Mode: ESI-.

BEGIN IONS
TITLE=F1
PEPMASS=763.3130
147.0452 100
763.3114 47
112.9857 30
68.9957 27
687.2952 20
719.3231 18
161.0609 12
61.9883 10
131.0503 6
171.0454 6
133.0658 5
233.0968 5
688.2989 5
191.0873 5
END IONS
No annotation. CE 27.5.

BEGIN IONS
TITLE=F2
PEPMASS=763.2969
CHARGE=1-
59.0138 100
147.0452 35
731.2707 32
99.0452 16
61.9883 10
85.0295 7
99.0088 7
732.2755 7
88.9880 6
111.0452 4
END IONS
Composition C41H47O14-; not identified further. Estimated probability 0.95. CE 27.5.

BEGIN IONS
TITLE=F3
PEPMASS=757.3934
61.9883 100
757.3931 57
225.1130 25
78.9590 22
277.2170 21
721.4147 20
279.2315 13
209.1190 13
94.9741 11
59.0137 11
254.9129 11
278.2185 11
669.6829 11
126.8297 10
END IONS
No annotation. CE 27.5.

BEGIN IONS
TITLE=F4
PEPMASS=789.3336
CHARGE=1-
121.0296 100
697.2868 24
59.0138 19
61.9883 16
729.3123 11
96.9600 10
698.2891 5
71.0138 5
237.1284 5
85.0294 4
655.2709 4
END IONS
Composition C40H53O16-; not identified further. Estimated probability 0.90. CE 27.5.

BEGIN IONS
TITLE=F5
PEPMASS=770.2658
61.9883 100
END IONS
Unknown. CE 27.5.

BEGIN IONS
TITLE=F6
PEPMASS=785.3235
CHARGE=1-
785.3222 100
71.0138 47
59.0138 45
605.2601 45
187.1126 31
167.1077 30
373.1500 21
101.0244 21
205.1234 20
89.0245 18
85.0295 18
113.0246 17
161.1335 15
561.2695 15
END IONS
Composition C37H53O18-; not identified further. Estimated probability 0.94. CE 27.5.

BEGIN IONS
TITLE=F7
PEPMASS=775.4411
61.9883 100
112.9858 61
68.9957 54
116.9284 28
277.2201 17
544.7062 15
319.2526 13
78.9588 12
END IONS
No annotation. CE 27.5.

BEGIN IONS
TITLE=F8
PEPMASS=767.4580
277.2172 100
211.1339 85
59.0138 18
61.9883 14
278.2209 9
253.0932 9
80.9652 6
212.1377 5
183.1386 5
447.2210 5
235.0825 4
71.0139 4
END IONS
Unknown. CE 27.5.

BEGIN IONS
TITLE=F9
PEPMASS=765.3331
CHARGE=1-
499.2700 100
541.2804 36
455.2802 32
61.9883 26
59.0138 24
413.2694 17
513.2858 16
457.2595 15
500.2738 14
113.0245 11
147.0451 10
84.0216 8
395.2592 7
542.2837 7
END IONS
Composition C38H53O16-; not identified further. Estimated probability 0.96. CE 27.5.

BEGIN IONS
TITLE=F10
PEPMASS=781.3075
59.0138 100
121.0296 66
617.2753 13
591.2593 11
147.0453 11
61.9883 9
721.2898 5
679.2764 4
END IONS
Unassigned. CE 27.5.

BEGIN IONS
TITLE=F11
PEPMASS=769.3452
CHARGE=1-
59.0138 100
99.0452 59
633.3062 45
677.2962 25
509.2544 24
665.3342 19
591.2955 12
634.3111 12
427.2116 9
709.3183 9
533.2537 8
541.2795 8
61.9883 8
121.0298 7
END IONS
Composition C41H53O14-; not identified further. Estimated probability 0.94. CE 27.5.

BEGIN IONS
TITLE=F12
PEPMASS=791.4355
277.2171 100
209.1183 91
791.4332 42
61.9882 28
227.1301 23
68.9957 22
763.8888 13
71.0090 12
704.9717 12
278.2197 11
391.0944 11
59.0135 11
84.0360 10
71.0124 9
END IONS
Unassigned. CE 27.5.

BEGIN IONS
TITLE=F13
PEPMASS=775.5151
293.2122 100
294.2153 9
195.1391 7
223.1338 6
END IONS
Unknown. CE 27.5.

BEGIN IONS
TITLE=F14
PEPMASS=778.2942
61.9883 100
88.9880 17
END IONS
Unknown. CE 27.5.

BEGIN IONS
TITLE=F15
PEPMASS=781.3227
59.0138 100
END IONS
No annotation. CE 27.5.

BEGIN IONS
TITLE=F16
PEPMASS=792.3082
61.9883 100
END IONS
No annotation. CE 27.5.

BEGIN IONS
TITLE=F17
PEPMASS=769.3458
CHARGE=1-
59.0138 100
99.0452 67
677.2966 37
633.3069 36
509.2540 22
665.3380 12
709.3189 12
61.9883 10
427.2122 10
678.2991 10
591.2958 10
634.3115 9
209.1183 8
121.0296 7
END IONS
Composition C41H53O14-; not identified further. Estimated probability 0.94. CE 27.5.

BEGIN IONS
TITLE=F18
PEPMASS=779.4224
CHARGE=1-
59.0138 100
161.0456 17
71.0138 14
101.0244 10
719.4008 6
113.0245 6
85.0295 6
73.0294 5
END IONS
Composition C41H63O14-; not identified further. Estimated probability 1.00. CE 27.5.

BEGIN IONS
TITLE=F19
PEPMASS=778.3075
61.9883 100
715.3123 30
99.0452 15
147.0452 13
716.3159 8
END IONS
Unknown. CE 27.5.

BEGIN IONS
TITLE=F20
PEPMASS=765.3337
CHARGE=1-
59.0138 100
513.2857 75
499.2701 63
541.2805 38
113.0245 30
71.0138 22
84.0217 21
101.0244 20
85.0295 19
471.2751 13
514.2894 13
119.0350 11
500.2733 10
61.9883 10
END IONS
C38H53O16-; most likely C38H54O16 as [M-H]-. No structure assigned. Estimated probability 0.93. CE 27.5.

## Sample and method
Organism listed for the study: Melia azedarach
MS platform: Q Exactive
Project: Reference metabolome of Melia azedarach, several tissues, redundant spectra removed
